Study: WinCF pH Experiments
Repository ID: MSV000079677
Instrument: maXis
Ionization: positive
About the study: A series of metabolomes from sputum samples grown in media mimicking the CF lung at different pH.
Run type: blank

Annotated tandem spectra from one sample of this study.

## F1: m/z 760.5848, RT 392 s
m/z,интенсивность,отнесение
84.081,88,C5H10N+
144.000,84,
184.073,999,
185.076,130,
186.082,126,
199.172,92,
222.879,95,
284.889,87,
292.100,177,
427.033,82,
441.235,88,
442.304,93,
463.133,88,
502.104,102,
621.632,85,
659.624,93,
662.598,84,
756.555,85,
Which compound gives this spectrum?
PC 34:1, C42H82NO8P, [M+H]+; phosphatidylcholine by its class-specific fragments. Sum composition; the individual chains are not resolved.

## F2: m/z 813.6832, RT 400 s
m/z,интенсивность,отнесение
71.937,101,
184.074,999,
184.108,121,
185.077,162,
185.100,102,
186.073,90,
195.100,85,C11H15O3+
220.930,115,
293.212,113,
337.109,99,
337.274,122,
371.160,119,
403.165,94,
415.111,88,
552.019,97,
552.505,108,
644.003,88,
807.579,101,
Best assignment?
Fragments are those of a sphingomyelin. Mass fits SM 42:2;O2, C47H93N2O6P, as [M+H]+.

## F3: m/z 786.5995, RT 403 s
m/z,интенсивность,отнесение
86.098,65,
151.157,88,
184.074,999,
185.075,184,
233.043,85,
284.872,65,
337.276,77,
351.233,72,C24H31O2+
358.170,67,
392.008,65,
393.253,70,C23H38O3P+
425.219,77,
437.190,66,
541.034,92,
603.528,130,
606.931,73,
643.297,72,
691.692,70,
Which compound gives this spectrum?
The ion is C44H85NO8P+. Likely class: Glycerophospholipids. Confidence 1.00.

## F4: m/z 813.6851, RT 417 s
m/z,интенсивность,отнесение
86.094,74,
135.007,85,
177.017,74,
180.905,69,
184.073,999,
185.077,121,
186.080,73,
275.093,71,
277.135,67,
313.286,71,C18H37N2O2+
335.221,67,
338.274,71,
339.292,91,
352.933,75,
396.226,73,
551.503,186,
673.614,84,
683.093,72,
Best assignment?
SM 42:2;O2, C47H93N2O6P, [M+H]+; sphingomyelin by its class-specific fragments. Only the total of carbons and double bonds is known.

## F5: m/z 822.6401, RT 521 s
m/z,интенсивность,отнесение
134.910,47,
146.028,53,
184.073,999,
185.079,72,
186.077,67,
204.088,93,
230.142,45,
298.172,48,
431.328,50,
441.285,45,
444.325,45,
524.494,44,
599.505,73,C39H67O4+
626.543,45,
759.472,44,
818.694,50,
819.730,44,
822.644,227,C48H89NO7P+ precursor
Best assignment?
Lipid: PC O-40:5 (C48H88NO7P, [M+H]+). Only the total of carbons and double bonds is known.

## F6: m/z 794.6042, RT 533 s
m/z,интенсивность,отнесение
103.126,99,
109.064,84,C7H9O+
120.966,79,
121.099,87,
125.000,79,C2H6O4P+
167.977,92,
184.074,999,
185.071,79,
252.284,83,
359.325,93,
399.291,100,
405.251,82,
462.290,82,
474.188,80,
653.557,154,
676.692,86,
700.461,80,
794.605,123,C46H85NO7P+ precursor
What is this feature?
ether phosphatidylcholine; PC O-38:5; C46H84NO7P; [M+H]+.

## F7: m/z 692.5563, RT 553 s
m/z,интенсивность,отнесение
115.092,55,
123.113,54,
174.139,64,
184.074,999,
185.077,84,
250.110,52,
264.270,56,
270.151,52,
309.203,52,
320.252,59,
326.285,60,C23H36N+
345.249,59,
379.275,71,
549.489,121,C35H65O4+ (C3H14NO3P lost)
550.503,58,
551.505,102,C35H67O4+ (C3H12NO3P lost)
552.495,53,C34H66NO4+ (C4H13O3P lost)
552.528,66,
What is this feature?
Lipid: PC O-30:0 (C38H78NO7P, [M+H]+). Only the total of carbons and double bonds is known.

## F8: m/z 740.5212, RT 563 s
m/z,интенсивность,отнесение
95.088,39,
100.992,51,
135.121,49,
146.982,60,
164.006,43,
172.104,59,
184.073,999,
186.080,60,
211.042,43,
249.134,46,
313.269,50,
330.272,55,
438.508,70,
599.505,123,C39H67O4+ (C2H8NO4P lost)
600.505,100,
601.521,106,C39H69O4+ (C2H6NO4P lost)
603.530,203,
604.527,70,C38H70NO4+ (C3H5O4P lost)
Identity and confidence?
The ion is C41H75NO8P+. Confidence 0.98.

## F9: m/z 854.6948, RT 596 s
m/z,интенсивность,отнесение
117.054,62,C5H9O3+
123.120,60,
131.072,59,
133.090,60,
161.136,57,
184.073,999,
185.078,245,
266.277,55,
305.980,97,
466.536,137,C32H68N+
467.532,123,
499.168,57,
580.655,66,
658.646,154,C44H84NO2+ (C6H13O5P lost)
711.637,73,
839.732,72,
852.678,61,
854.689,188,C50H97NO7P+ precursor
Best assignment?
Level 3: PC O-42:3 | C50H96NO7P | [M+H]+.

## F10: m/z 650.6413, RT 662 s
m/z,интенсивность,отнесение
67.921,111,
185.140,116,
252.267,153,C17H34N+
264.268,999,C18H34N+
265.270,337,
268.308,105,
273.243,113,C16H33O3+
282.278,340,C18H36NO+
292.287,108,
327.273,107,
347.178,122,
442.291,129,
633.643,121,
647.460,329,
647.536,105,
648.464,604,
648.638,173,
648.750,116,
What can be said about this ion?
Fragments are those of a ceramide. Mass fits Cer 18:1;O2/24:0, C42H83NO3, as [M+H]+.

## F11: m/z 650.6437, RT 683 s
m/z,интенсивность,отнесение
50.081,109,
177.168,101,
252.267,316,C17H34N+
261.806,90,
264.268,999,C18H34N+
265.271,161,
265.307,91,
269.252,146,
280.300,92,C19H38N+
282.278,332,C18H36NO+
348.178,99,
441.291,109,
442.307,106,
552.023,106,
614.614,106,
647.471,284,
648.458,215,
648.625,121,
What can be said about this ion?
Head-group and chain ions give ceramide: Cer 18:1;O2/24:0, C42H83NO3, [M+H]+.

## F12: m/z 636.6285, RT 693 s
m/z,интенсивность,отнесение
143.088,76,
242.279,81,
250.253,104,C17H32N+
252.265,149,
253.276,125,
261.854,74,
264.270,999,C18H34N+
265.274,182,
266.269,92,
268.300,112,C18H38N+
282.278,212,C18H36NO+
309.276,90,
311.291,99,
325.319,81,
588.604,71,C40H78NO+ (CH4O2 lost)
618.620,77,C41H80NO2+ (H2O lost)
634.595,110,
634.729,92,
What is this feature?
[M+H]+ of Cer 18:1;O2/23:0, C41H81NO3 (rule-based lipid annotation).

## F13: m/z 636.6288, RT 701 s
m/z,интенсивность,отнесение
109.097,58,
116.069,60,
130.157,94,
133.087,74,
140.107,61,C8H14NO+
186.824,61,
250.253,148,C17H32N+
252.266,136,
264.269,999,C18H34N+
265.271,210,
266.274,58,
268.301,95,C18H38N+
270.153,62,
272.321,59,
278.291,113,
282.278,175,C18H36NO+
286.308,58,
636.619,72,
What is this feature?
Head-group and chain ions give ceramide: Cer 18:1;O2/23:0, C41H81NO3, [M+H]+. Double-bond positions are not determined.

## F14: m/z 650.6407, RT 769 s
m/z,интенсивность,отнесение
146.111,146,
147.878,167,
187.109,164,
252.265,151,
262.252,437,C18H32N+
264.270,999,C18H34N+
264.327,190,
265.273,591,
282.281,706,
292.310,195,
298.875,146,
327.204,164,
370.320,221,
375.205,198,
634.684,280,
647.596,205,
647.638,401,
648.715,234,
Best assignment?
Cer 42:1;O2, C42H83NO3, [M+H]+; ceramide by its class-specific fragments.

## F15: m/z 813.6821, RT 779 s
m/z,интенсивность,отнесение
101.084,62,
104.108,59,C5H14NO+
184.073,999,
185.078,99,
193.006,60,
208.000,199,C5H7NO6P+
236.136,59,
264.269,73,C18H34N+
308.233,54,C15H35NO3P+
339.283,130,
341.293,58,C23H37N2+
458.510,60,
605.566,58,
607.547,55,
625.532,54,C38H74O4P+ (C9H20N2O2 lost)
629.543,76,
810.592,63,
810.642,108,
What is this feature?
[M+H]+ of SM 42:2;O2, C47H93N2O6P (rule-based lipid annotation).

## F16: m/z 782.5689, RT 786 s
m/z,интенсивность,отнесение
87.097,44,
146.982,139,C2H5NaO4P+
184.073,999,
364.384,39,
390.310,47,
577.518,46,
597.489,51,C39H65O4+ (C3H17NNaO4P lost)
598.488,61,
599.501,108,
600.501,46,
684.596,48,
721.475,42,
723.497,99,C39H73NaO8P+ (C3H9N lost)
724.499,71,
725.504,68,C39H75NaO8P+ (C3H7N lost)
748.771,39,
780.542,72,
782.564,133,C42H82NNaO8P+ precursor
Identity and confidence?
The ion is C42H82NNaO8P+. Confidence 0.97.
